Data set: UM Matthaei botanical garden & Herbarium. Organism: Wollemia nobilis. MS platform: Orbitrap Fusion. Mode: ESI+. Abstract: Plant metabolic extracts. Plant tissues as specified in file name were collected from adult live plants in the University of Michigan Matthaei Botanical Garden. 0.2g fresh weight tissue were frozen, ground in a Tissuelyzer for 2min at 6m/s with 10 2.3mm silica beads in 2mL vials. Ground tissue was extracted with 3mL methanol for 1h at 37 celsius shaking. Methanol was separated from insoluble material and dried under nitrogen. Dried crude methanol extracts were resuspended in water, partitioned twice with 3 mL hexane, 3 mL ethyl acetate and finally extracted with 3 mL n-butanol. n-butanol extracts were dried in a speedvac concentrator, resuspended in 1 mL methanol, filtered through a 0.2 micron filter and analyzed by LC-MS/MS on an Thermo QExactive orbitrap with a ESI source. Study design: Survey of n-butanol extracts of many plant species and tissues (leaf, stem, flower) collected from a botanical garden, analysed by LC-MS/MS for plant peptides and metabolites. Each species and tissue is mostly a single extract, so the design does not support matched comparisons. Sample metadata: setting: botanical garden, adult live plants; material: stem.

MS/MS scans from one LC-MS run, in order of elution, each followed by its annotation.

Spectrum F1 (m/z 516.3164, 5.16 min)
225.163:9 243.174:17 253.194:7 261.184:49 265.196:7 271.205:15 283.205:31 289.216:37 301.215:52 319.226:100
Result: C26H46NO9+; most likely C26H42O9 as [M+NH4]+. No structure assigned.
Assigned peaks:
225.163 C17H21+
243.174 C17H23O+
253.194 C19H25+
261.184 C17H25O2+
265.196 C20H25+
271.205 C19H27O+
283.205 C20H27O+
289.216 C19H29O2+
319.226 C20H31O3+

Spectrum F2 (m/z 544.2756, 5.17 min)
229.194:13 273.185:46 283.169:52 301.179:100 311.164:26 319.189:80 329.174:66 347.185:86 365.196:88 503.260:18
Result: C26H42NO11+; most likely C26H38O11 as [M+NH4]+. No structure assigned.
Assigned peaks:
229.194 C17H25+
273.185 C18H25O2+
283.169 C19H23O2+
301.179 C19H25O3+
319.189 C19H27O4+
347.185 C20H27O5+
365.196 C20H29O6+

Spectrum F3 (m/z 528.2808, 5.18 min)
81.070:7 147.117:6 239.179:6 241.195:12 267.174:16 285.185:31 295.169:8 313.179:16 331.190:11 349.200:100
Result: C26H42NO10+; most likely C26H38O10 as [M+NH4]+. No structure assigned.
Assigned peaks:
81.070 C6H9+
147.117 C11H15+
239.179 C18H23+
241.195 C18H25+
267.174 C19H23O+
285.185 C19H25O2+
331.190 C20H27O4+
349.200 C20H29O5+

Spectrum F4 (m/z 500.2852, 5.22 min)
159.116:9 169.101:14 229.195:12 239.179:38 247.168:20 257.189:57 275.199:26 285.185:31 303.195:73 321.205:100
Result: C25H42NO9+; most likely C25H38O9 as [M+NH4]+. No structure assigned.
Assigned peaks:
159.116 C12H15+
169.101 C13H13+
229.195 C17H25+
239.179 C18H23+
247.168 C16H23O2+
257.189 C18H25O+
275.199 C18H27O2+
303.195 C19H27O3+
321.205 C19H29O4+

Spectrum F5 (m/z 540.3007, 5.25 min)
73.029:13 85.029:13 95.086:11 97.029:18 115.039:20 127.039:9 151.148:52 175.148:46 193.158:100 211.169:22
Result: C24H46NO12+; most likely C24H42O12 as [M+NH4]+. No structure assigned.
Assigned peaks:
73.029 C3H5O2+
85.029 C4H5O2+
95.086 C7H11+
97.029 C5H5O2+
115.039 C5H7O3+
127.039 C6H7O3+
151.148 C11H19+
175.148 C13H19+
193.158 C13H21O+
211.169 C13H23O2+
